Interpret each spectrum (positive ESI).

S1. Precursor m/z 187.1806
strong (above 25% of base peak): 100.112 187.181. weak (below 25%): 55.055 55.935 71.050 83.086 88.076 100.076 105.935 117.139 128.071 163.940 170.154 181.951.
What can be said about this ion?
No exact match. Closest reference: a known compound, CCCC(=O)NCCCCCN ([M+H]+ 173.1648), shifted by +14.0157 (+CH2). So [M+H]+ of C10H22N2O. Likely change: one more CH2 (methylated form or homolog). The link is tentative. Elutes at 74 s.
Peak formulas, by exact mass: 71.050 C4H7O+ (C6H16N2 lost); 83.086 C6H11+ (C4H12N2O lost); 88.076 C4H10NO+ (C6H13N lost); 100.076 C5H10NO+ (C5H13N lost); 100.112 C6H14N+ (C4H9NO lost); 117.139 C6H17N2+ (C4H6O lost); 170.154 C10H20NO+ (NH3 lost); 187.181 precursor

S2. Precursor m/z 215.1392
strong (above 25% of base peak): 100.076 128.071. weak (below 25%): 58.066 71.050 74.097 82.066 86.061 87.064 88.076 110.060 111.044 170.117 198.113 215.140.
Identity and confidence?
Likely formula C10H18N2O3 ([M+H]+, ion C10H19N2O3+). Elutes at 77 s.
Peak formulas, by exact mass: 58.066 C3H8N+ (C7H11NO3 lost); 71.050 C4H7O+ (C6H12N2O2 lost); 74.097 C4H12N+ (C6H7NO3 lost); 82.066 C5H8N+ (C5H11NO3 lost); 86.061 C4H8NO+ (C6H11NO2 lost); 88.076 C4H10NO+ (C6H9NO2 lost); 100.076 C5H10NO+ (C5H9NO2 lost); 111.044 C6H7O2+ (C4H12N2O lost); 128.071 C6H10NO2+ (C4H9NO lost); 170.117 C9H16NO2+ (CH3NO lost); 198.113 C10H16NO3+ (NH3 lost); 215.140 precursor

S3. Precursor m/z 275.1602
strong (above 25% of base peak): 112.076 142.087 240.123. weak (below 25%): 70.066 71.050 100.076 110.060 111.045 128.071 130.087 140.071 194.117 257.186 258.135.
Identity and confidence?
The ion is C12H23N2O5+. Elutes at 80 s.
Peak formulas, by exact mass: 70.066 C4H8N+; 71.050 C4H7O+; 100.076 C5H10NO+ (C7H13NO4 lost); 110.060 C6H8NO+ (C6H15NO4 lost); 111.045 C6H7O2+ (C6H16N2O3 lost); 112.076 C6H10NO+ (C6H13NO4 lost); 128.071 C6H10NO2+ (C6H13NO3 lost); 130.087 C6H12NO2+ (C6H11NO3 lost); 140.071 C7H10NO2+ (C5H13NO3 lost); 142.087 C7H12NO2+ (C5H11NO3 lost); 194.117 C11H16NO2+ (CH7NO3 lost); 240.123 C12H18NO4+ (H2O + NH3 lost); 258.135 C12H20NO5+ (NH3 lost)

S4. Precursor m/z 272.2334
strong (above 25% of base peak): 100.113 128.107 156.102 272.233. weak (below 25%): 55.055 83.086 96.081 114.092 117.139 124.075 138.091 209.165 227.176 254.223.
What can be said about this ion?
Likely formula C14H29N3O2 ([M+H]+, ion C14H30N3O2+). Elutes at 85 s.
Peak formulas, by exact mass: 55.055 C4H7+; 100.113 C6H14N+ (C8H16N2O2 lost); 114.092 C6H12NO+ (C8H18N2O lost); 117.139 C6H17N2+ (C8H13NO2 lost); 128.107 C7H14NO+ (C7H16N2O lost); 156.102 C8H14NO2+ (C6H16N2 lost); 209.165 C12H21N2O+ (C2H9NO lost); 227.176 C12H23N2O2+ (C2H7N lost); 272.233 precursor

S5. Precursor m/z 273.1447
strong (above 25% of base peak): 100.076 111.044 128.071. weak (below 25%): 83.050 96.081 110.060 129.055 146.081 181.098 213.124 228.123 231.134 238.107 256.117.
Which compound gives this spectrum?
The ion is C12H21N2O5+. Elutes at 89 s.
Peak formulas, by exact mass: 83.050 C5H7O+ (C7H14N2O4 lost); 100.076 C5H10NO+ (C7H11NO4 lost); 110.060 C6H8NO+ (C6H13NO4 lost); 111.044 C6H7O2+ (C6H14N2O3 lost); 128.071 C6H10NO2+ (C6H11NO3 lost); 129.055 C6H9O3+ (C6H12N2O2 lost); 146.081 C6H12NO3+ (C6H9NO2 lost); 181.098 C9H13N2O2+ (C3H8O3 lost); 228.123 C11H18NO4+ (CH3NO lost); 231.134 C10H19N2O4+ (C2H2O lost); 238.107 C12H16NO4+ (H2O + NH3 lost)

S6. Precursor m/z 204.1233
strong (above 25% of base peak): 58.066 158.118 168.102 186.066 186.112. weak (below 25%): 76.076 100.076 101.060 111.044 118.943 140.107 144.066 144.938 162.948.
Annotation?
The ion is C9H18NO4+. Elutes at 89 s.
Peak formulas, by exact mass: 58.066 C3H8N+ (C6H10O4 lost); 76.076 C3H10NO+ (C6H8O3 lost); 100.076 C5H10NO+ (C4H8O3 lost); 101.060 C5H9O2+ (C4H9NO2 lost); 111.044 C6H7O2+ (C3H11NO2 lost); 140.107 C8H14NO+ (CH2O2 + H2O lost); 144.066 C6H10NO3+ (C3H8O lost); 158.118 C8H16NO2+ (CH2O2 lost); 168.102 C9H14NO2+ (2 H2O lost); 186.112 C9H16NO3+ (H2O lost)

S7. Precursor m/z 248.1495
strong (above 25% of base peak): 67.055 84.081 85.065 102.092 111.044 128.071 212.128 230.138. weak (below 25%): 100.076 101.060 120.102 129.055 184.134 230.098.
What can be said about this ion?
Likely formula C11H21NO5 ([M+H]+, ion C11H22NO5+). Elutes at 91 s.
Peak formulas, by exact mass: 67.055 C5H7+ (C6H15NO5 lost); 84.081 C5H10N+ (C6H12O5 lost); 85.065 C5H9O+ (C6H13NO4 lost); 100.076 C5H10NO+ (C6H12O4 lost); 101.060 C5H9O2+ (C6H13NO3 lost); 102.092 C5H12NO+ (C6H10O4 lost); 111.044 C6H7O2+ (C5H15NO3 lost); 120.102 C5H14NO2+ (C6H8O3 lost); 128.071 C6H10NO2+ (C5H12O3 lost); 129.055 C6H9O3+ (C5H13NO2 lost); 184.134 C10H18NO2+ (CH2O2 + H2O lost); 212.128 C11H18NO3+ (2 H2O lost)

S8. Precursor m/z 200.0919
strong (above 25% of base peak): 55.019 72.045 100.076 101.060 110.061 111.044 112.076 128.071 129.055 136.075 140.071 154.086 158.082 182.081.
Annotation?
The ion is C9H14NO4+. Elutes at 91 s.
Peak formulas, by exact mass: 55.019 C3H3O+ (C6H11NO3 lost); 72.045 C3H6NO+ (C6H8O3 lost); 100.076 C5H10NO+ (C4H4O3 lost); 101.060 C5H9O2+ (C4H5NO2 lost); 110.061 C6H8NO+ (C3H6O3 lost); 111.044 C6H7O2+ (C3H7NO2 lost); 112.076 C6H10NO+ (C3H4O3 lost); 128.071 C6H10NO2+ (C3H4O2 lost); 129.055 C6H9O3+ (C3H5NO lost); 136.075 C8H10NO+ (CH2O2 + H2O lost); 140.071 C7H10NO2+ (C2H4O2 lost); 154.086 C8H12NO2+ (CH2O2 lost); 158.082 C7H12NO3+ (C2H2O lost); 182.081 C9H12NO3+ (H2O lost)

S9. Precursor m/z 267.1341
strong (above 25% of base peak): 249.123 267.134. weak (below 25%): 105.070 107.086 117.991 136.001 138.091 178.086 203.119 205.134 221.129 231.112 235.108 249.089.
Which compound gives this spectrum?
The ion is C13H19N2O4+. Elutes at 95 s.
Peak formulas, by exact mass: 105.070 C8H9+ (C5H10N2O4 lost); 107.086 C8H11+ (C5H8N2O4 lost); 138.091 C8H12NO+ (C5H7NO3 lost); 203.119 C12H15N2O+ (CH2O2 + H2O lost); 205.134 C12H17N2O+ (CH2O3 lost); 221.129 C12H17N2O2+ (CH2O2 lost); 235.108 C12H15N2O3+ (CH4O lost); 249.123 C13H17N2O3+ (H2O lost); 267.134 precursor

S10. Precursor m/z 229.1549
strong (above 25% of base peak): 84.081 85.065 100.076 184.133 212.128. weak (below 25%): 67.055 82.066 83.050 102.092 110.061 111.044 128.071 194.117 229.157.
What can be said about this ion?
The ion is C11H21N2O3+. Elutes at 98 s.
Peak formulas, by exact mass: 84.081 C5H10N+ (C6H11NO3 lost); 85.065 C5H9O+ (C6H12N2O2 lost); 100.076 C5H10NO+ (C6H11NO2 lost); 102.092 C5H12NO+ (C6H9NO2 lost); 111.044 C6H7O2+ (C5H14N2O lost); 128.071 C6H10NO2+ (C5H11NO lost); 184.133 C10H18NO2+ (CH3NO lost); 194.117 C11H16NO2+ (H2O + NH3 lost); 212.128 C11H18NO3+ (NH3 lost); 229.157 precursor

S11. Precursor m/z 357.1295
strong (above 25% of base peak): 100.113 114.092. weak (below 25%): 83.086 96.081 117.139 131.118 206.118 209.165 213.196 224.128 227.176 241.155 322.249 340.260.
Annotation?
Best ion formula, uncertain: C15H21N2O8+. Another ion of the same compound would help confirm this. Elutes at 100 s.
Peak formulas, by exact mass: 83.086 C6H11+; 96.081 C6H10N+; 100.113 C6H14N+; 114.092 C6H12NO+; 131.118 C6H15N2O+; 206.118 C12H16NO2+ (C3H5NO6 lost); 224.128 C12H18NO3+ (C3H3NO5 lost); 241.155 C12H21N2O3+ (C3O5 lost)

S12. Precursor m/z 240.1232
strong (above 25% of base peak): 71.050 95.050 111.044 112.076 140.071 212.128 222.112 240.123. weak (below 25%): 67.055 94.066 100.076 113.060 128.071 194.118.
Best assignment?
The ion is C12H18NO4+. Elutes at 100 s.
Peak formulas, by exact mass: 67.055 C5H7+ (C7H11NO4 lost); 71.050 C4H7O+ (C8H11NO3 lost); 94.066 C6H8N+ (C6H10O4 lost); 95.050 C6H7O+ (C6H11NO3 lost); 100.076 C5H10NO+ (C7H8O3 lost); 111.044 C6H7O2+ (C6H11NO2 lost); 112.076 C6H10NO+ (C6H8O3 lost); 113.060 C6H9O2+ (C6H9NO2 lost); 128.071 C6H10NO2+ (C6H8O2 lost); 140.071 C7H10NO2+ (C5H8O2 lost); 194.118 C11H16NO2+ (CH2O2 lost); 212.128 C11H18NO3+ (CO lost); 222.112 C12H16NO3+ (H2O lost); 240.123 precursor

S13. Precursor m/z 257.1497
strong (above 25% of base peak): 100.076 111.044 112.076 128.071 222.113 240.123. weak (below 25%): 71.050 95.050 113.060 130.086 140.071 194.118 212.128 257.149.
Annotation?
The ion is C12H21N2O4+. Elutes at 100 s.
Peak formulas, by exact mass: 71.050 C4H7O+ (C8H14N2O3 lost); 95.050 C6H7O+ (C6H14N2O3 lost); 100.076 C5H10NO+ (C7H11NO3 lost); 111.044 C6H7O2+ (C6H14N2O2 lost); 112.076 C6H10NO+ (C6H11NO3 lost); 113.060 C6H9O2+ (C6H12N2O2 lost); 128.071 C6H10NO2+ (C6H11NO2 lost); 130.086 C6H12NO2+ (C6H9NO2 lost); 140.071 C7H10NO2+ (C5H11NO2 lost); 194.118 C11H16NO2+ (CH5NO2 lost); 212.128 C11H18NO3+ (CH3NO lost); 222.113 C12H16NO3+ (H2O + NH3 lost); 240.123 C12H18NO4+ (NH3 lost); 257.149 precursor

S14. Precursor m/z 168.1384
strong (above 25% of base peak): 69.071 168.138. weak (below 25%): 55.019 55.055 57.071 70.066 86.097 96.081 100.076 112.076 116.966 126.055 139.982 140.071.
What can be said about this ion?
The ion is C10H18NO+. Elutes at 103 s.
Peak formulas, by exact mass: 55.019 C3H3O+ (C7H15N lost); 55.055 C4H7+ (C6H11NO lost); 57.071 C4H9+ (C6H9NO lost); 69.071 C5H9+ (C5H9NO lost); 70.066 C4H8N+ (C6H10O lost); 86.097 C5H12N+ (C5H6O lost); 96.081 C6H10N+ (C4H8O lost); 100.076 C5H10NO+ (C5H8 lost); 112.076 C6H10NO+ (C4H8 lost); 168.138 precursor

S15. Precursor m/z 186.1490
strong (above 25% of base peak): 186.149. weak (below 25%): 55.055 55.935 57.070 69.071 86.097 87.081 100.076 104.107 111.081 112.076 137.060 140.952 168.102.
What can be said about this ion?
The ion is C10H20NO2+. May be an in-source fragment. Elutes at 104 s.
Peak formulas, by exact mass: 55.055 C4H7+ (C6H13NO2 lost); 57.070 C4H9+ (C6H11NO2 lost); 69.071 C5H9+ (C5H11NO2 lost); 86.097 C5H12N+ (C5H8O2 lost); 87.081 C5H11O+ (C5H9NO lost); 100.076 C5H10NO+ (C5H10O lost); 104.107 C5H14NO+ (C5H6O lost); 111.081 C7H11O+ (C3H9NO lost); 112.076 C6H10NO+ (C4H10O lost); 186.149 precursor

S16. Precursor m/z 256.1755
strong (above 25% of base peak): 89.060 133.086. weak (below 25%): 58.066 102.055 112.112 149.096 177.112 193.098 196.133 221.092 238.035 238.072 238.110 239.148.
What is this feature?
The ion is C10H26NO6+. Elutes at 107 s.
Peak formulas, by exact mass: 89.060 C4H9O2+ (C6H17NO4 lost); 133.086 C6H13O3+ (C4H13NO3 lost); 177.112 C8H17O4+ (C2H9NO2 lost)

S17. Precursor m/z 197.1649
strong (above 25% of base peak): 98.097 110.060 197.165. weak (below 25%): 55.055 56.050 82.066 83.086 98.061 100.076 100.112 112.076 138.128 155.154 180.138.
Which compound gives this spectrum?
The ion is C11H21N2O+. Elutes at 107 s.
Peak formulas, by exact mass: 55.055 C4H7+ (C7H14N2O lost); 56.050 C3H6N+ (C8H15NO lost); 82.066 C5H8N+ (C6H13NO lost); 98.061 C5H8NO+ (C6H13N lost); 98.097 C6H12N+ (C5H9NO lost); 100.112 C6H14N+ (C5H7NO lost); 110.060 C6H8NO+ (C5H13N lost); 138.128 C9H16N+ (C2H5NO lost); 180.138 C11H18NO+ (NH3 lost); 197.165 precursor

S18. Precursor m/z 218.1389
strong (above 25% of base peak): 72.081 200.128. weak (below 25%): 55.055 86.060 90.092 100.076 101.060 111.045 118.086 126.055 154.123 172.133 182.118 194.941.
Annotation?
The ion is C10H20NO4+. Elutes at 110 s.
Peak formulas, by exact mass: 55.055 C4H7+ (C6H13NO4 lost); 72.081 C4H10N+ (C6H10O4 lost); 90.092 C4H12NO+ (C6H8O3 lost); 100.076 C5H10NO+ (C5H10O3 lost); 101.060 C5H9O2+ (C5H11NO2 lost); 111.045 C6H7O2+ (C4H13NO2 lost); 154.123 C9H16NO+ (CH2O2 + H2O lost); 172.133 C9H18NO2+ (CH2O2 lost); 182.118 C10H16NO2+ (2 H2O lost); 200.128 C10H18NO3+ (H2O lost)

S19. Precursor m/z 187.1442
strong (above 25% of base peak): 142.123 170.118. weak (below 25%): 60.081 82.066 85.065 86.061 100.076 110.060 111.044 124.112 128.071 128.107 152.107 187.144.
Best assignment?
The ion is C9H19N2O2+. Elutes at 114 s.
Peak formulas, by exact mass: 60.081 C3H10N+ (C6H9NO2 lost); 85.065 C5H9O+ (C4H10N2O lost); 86.061 C4H8NO+ (C5H11NO lost); 100.076 C5H10NO+ (C4H9NO lost); 128.071 C6H10NO2+ (C3H9N lost); 142.123 C8H16NO+ (CH3NO lost); 170.118 C9H16NO2+ (NH3 lost); 187.144 precursor

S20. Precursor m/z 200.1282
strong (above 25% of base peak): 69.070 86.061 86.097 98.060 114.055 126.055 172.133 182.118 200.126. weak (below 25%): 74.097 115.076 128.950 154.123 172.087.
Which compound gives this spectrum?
The ion is C10H18NO3+. Elutes at 115 s.
Peak formulas, by exact mass: 69.070 C5H9+ (C5H9NO3 lost); 74.097 C4H12N+ (C6H6O3 lost); 86.061 C4H8NO+ (C6H10O2 lost); 86.097 C5H12N+ (C5H6O3 lost); 98.060 C5H8NO+ (C5H10O2 lost); 114.055 C5H8NO2+ (C5H10O lost); 115.076 C6H11O2+ (C4H7NO lost); 126.055 C6H8NO2+ (C4H10O lost); 154.123 C9H16NO+ (CH2O2 lost); 172.133 C9H18NO2+ (CO lost); 182.118 C10H16NO2+ (H2O lost); 200.126 precursor

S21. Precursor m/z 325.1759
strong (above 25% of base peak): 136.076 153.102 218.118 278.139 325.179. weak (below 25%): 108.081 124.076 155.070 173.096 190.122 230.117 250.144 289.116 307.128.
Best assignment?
Best ion formula, uncertain: C16H25N2O5+. Elutes at 117 s.
Peak formulas, by exact mass: 108.081 C7H10N+; 124.076 C7H10NO+; 136.076 C8H10NO+ (C8H15NO4 lost); 153.102 C8H13N2O+ (C8H12O4 lost); 155.070 C8H11O3+ (C8H14N2O2 lost); 173.096 C12H13O+ (C4H12N2O4 lost); 190.122 C12H16NO+ (C4H9NO4 lost); 218.118 C13H16NO2+ (C3H9NO3 lost); 250.144 C14H20NO3+ (C2H5NO2 lost); 278.139 C15H20NO4+ (CH5NO lost); 325.179 precursor

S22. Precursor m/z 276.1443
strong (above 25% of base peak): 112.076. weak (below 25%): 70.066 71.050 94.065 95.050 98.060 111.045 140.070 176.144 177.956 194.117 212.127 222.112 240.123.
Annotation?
Likely formula C12H21NO6 ([M+H]+, ion C12H22NO6+). Elutes at 117 s.
Peak formulas, by exact mass: 70.066 C4H8N+; 71.050 C4H7O+; 94.065 C6H8N+ (C6H14O6 lost); 95.050 C6H7O+ (C6H15NO5 lost); 98.060 C5H8NO+ (C7H14O5 lost); 111.045 C6H7O2+ (C6H15NO4 lost); 112.076 C6H10NO+ (C6H12O5 lost); 140.070 C7H10NO2+ (C5H12O4 lost); 194.117 C11H16NO2+ (CH6O4 lost); 222.112 C12H16NO3+ (3 H2O lost); 240.123 C12H18NO4+ (2 H2O lost)

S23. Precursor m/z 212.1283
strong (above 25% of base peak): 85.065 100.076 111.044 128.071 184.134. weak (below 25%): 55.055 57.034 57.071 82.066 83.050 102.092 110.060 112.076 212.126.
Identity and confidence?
The ion is C11H18NO3+. Elutes at 117 s.
Peak formulas, by exact mass: 57.034 C3H5O+ (C8H13NO2 lost); 57.071 C4H9+ (C7H9NO3 lost); 82.066 C5H8N+ (C6H10O3 lost); 83.050 C5H7O+ (C6H11NO2 lost); 85.065 C5H9O+ (C6H9NO2 lost); 100.076 C5H10NO+ (C6H8O2 lost); 102.092 C5H12NO+ (C6H6O2 lost); 110.060 C6H8NO+ (C5H10O2 lost); 111.044 C6H7O2+ (C5H11NO lost); 112.076 C6H10NO+ (C5H8O2 lost); 128.071 C6H10NO2+ (C5H8O lost); 184.134 C10H18NO2+ (CO lost)

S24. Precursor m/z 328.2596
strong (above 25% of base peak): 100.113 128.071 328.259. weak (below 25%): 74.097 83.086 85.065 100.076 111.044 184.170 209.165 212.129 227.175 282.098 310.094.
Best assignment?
Likely formula C17H33N3O3 ([M+H]+, ion C17H34N3O3+). Elutes at 118 s.
Peak formulas, by exact mass: 74.097 C4H12N+; 83.086 C6H11+; 85.065 C5H9O+; 100.076 C5H10NO+; 100.113 C6H14N+; 111.044 C6H7O2+; 128.071 C6H10NO2+; 184.170 C11H22NO+ (C6H12N2O2 lost); 209.165 C12H21N2O+ (C5H13NO2 lost); 212.129 C11H18NO3+ (C6H16N2 lost); 328.259 precursor

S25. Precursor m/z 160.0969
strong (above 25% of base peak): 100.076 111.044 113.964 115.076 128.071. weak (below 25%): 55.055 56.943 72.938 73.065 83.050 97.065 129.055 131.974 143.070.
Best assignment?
Likely formula C7H13NO3 ([M+H]+, ion C7H14NO3+). Class: Fatty Acyls. Elutes at 119 s.
Peak formulas, by exact mass: 55.055 C4H7+ (C3H7NO3 lost); 73.065 C4H9O+ (C3H5NO2 lost); 83.050 C5H7O+ (C2H7NO2 lost); 97.065 C6H9O+ (CH5NO2 lost); 100.076 C5H10NO+ (C2H4O2 lost); 111.044 C6H7O2+ (CH7NO lost); 115.076 C6H11O2+ (CH3NO lost); 128.071 C6H10NO2+ (CH4O lost); 129.055 C6H9O3+ (CH5N lost); 143.070 C7H11O3+ (NH3 lost)

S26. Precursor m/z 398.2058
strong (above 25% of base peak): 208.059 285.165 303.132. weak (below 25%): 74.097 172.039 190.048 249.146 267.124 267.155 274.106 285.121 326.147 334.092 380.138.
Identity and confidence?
No confident match or formula. Elutes at 119 s.

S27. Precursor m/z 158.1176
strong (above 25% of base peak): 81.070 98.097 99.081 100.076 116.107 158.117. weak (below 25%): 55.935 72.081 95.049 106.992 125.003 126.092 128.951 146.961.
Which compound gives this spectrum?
The ion is C8H16NO2+. Elutes at 120 s.
Peak formulas, by exact mass: 72.081 C4H10N+ (C4H6O2 lost); 81.070 C6H9+ (C2H7NO2 lost); 95.049 C6H7O+ (C2H9NO lost); 98.097 C6H12N+ (C2H4O2 lost); 99.081 C6H11O+ (C2H5NO lost); 100.076 C5H10NO+ (C3H6O lost); 116.107 C6H14NO+ (C2H2O lost); 126.092 C7H12NO+ (CH4O lost); 158.117 precursor

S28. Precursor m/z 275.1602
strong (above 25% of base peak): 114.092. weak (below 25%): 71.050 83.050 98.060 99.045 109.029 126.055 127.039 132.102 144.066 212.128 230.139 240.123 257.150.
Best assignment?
The ion is C12H23N2O5+. Elutes at 122 s.
Peak formulas, by exact mass: 71.050 C4H7O+; 83.050 C5H7O+ (C7H16N2O4 lost); 98.060 C5H8NO+ (C7H15NO4 lost); 99.045 C5H7O2+ (C7H16N2O3 lost); 109.029 C6H5O2+ (C6H18N2O3 lost); 114.092 C6H12NO+ (C6H11NO4 lost); 126.055 C6H8NO2+ (C6H15NO3 lost); 132.102 C6H14NO2+ (C6H9NO3 lost); 144.066 C6H10NO3+ (C6H13NO2 lost); 230.139 C11H20NO4+ (CH3NO lost)

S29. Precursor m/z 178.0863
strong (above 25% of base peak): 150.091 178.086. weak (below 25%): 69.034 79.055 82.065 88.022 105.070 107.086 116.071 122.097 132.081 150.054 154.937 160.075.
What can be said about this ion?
The ion is C10H12NO2+. Elutes at 126 s.
Peak formulas, by exact mass: 69.034 C4H5O+ (C6H7NO lost); 107.086 C8H11+ (C2HNO2 lost); 122.097 C8H12N+ (C2O2 lost); 150.091 C9H12NO+ (CO lost); 178.086 precursor

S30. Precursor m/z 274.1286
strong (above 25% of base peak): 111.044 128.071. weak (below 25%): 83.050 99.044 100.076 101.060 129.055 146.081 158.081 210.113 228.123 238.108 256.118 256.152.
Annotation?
Likely formula C12H19NO6 ([M+H]+, ion C12H20NO6+). Elutes at 126 s.
Peak formulas, by exact mass: 83.050 C5H7O+ (C7H13NO5 lost); 100.076 C5H10NO+ (C7H10O5 lost); 101.060 C5H9O2+ (C7H11NO4 lost); 111.044 C6H7O2+ (C6H13NO4 lost); 128.071 C6H10NO2+ (C6H10O4 lost); 129.055 C6H9O3+ (C6H11NO3 lost); 146.081 C6H12NO3+ (C6H8O3 lost); 228.123 C11H18NO4+ (CH2O2 lost); 238.108 C12H16NO4+ (2 H2O lost); 256.118 C12H18NO5+ (H2O lost)

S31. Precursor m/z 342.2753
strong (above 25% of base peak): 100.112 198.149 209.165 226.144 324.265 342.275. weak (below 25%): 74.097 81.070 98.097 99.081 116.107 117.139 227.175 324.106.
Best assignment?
Likely formula C18H35N3O3 ([M+H]+, ion C18H36N3O3+). Elutes at 128 s.
Peak formulas, by exact mass: 74.097 C4H12N+; 81.070 C6H9+; 98.097 C6H12N+; 99.081 C6H11O+; 100.112 C6H14N+; 116.107 C6H14NO+; 117.139 C6H17N2+; 198.149 C11H20NO2+ (C7H16N2O lost); 209.165 C12H21N2O+ (C6H15NO2 lost); 226.144 C12H20NO3+ (C6H16N2 lost); 227.175 C12H23N2O2+ (C6H13NO lost); 324.265 C18H34N3O2+ (H2O lost); 342.275 precursor

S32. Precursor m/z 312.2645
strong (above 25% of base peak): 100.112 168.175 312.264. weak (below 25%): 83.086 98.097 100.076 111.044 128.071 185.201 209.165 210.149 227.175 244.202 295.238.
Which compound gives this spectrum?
The ion is C17H34N3O2+. Elutes at 128 s.
Peak formulas, by exact mass: 83.086 C6H11+; 98.097 C6H12N+; 100.076 C5H10NO+; 100.112 C6H14N+; 111.044 C6H7O2+; 128.071 C6H10NO2+ (C11H24N2 lost); 168.175 C11H22N+ (C6H12N2O2 lost); 185.201 C11H25N2+ (C6H9NO2 lost); 209.165 C12H21N2O+ (C5H13NO lost); 210.149 C12H20NO2+ (C5H14N2 lost); 227.175 C12H23N2O2+ (C5H11N lost); 244.202 C12H26N3O2+ (C5H8 lost); 295.238 C17H31N2O2+ (NH3 lost); 312.264 precursor

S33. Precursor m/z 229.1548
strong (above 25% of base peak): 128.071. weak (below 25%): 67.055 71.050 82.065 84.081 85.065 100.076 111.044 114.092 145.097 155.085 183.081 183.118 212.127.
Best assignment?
Likely formula C11H20N2O3 ([M+H]+, ion C11H21N2O3+). Elutes at 130 s.
Peak formulas, by exact mass: 85.065 C5H9O+ (C6H12N2O2 lost); 100.076 C5H10NO+ (C6H11NO2 lost); 111.044 C6H7O2+ (C5H14N2O lost); 114.092 C6H12NO+ (C5H9NO2 lost); 128.071 C6H10NO2+ (C5H11NO lost); 145.097 C6H13N2O2+ (C5H8O lost)

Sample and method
Source given for the study: environmental samples
Acquired on: Q Exactive
Setting: shipboard incubation experiment
Method: LC-MS/MS positive mode, Q Exactive
Material: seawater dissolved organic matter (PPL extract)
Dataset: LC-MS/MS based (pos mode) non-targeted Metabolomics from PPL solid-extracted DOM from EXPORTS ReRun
Keywords: dom, EXPORTS, Marine Metabolomics
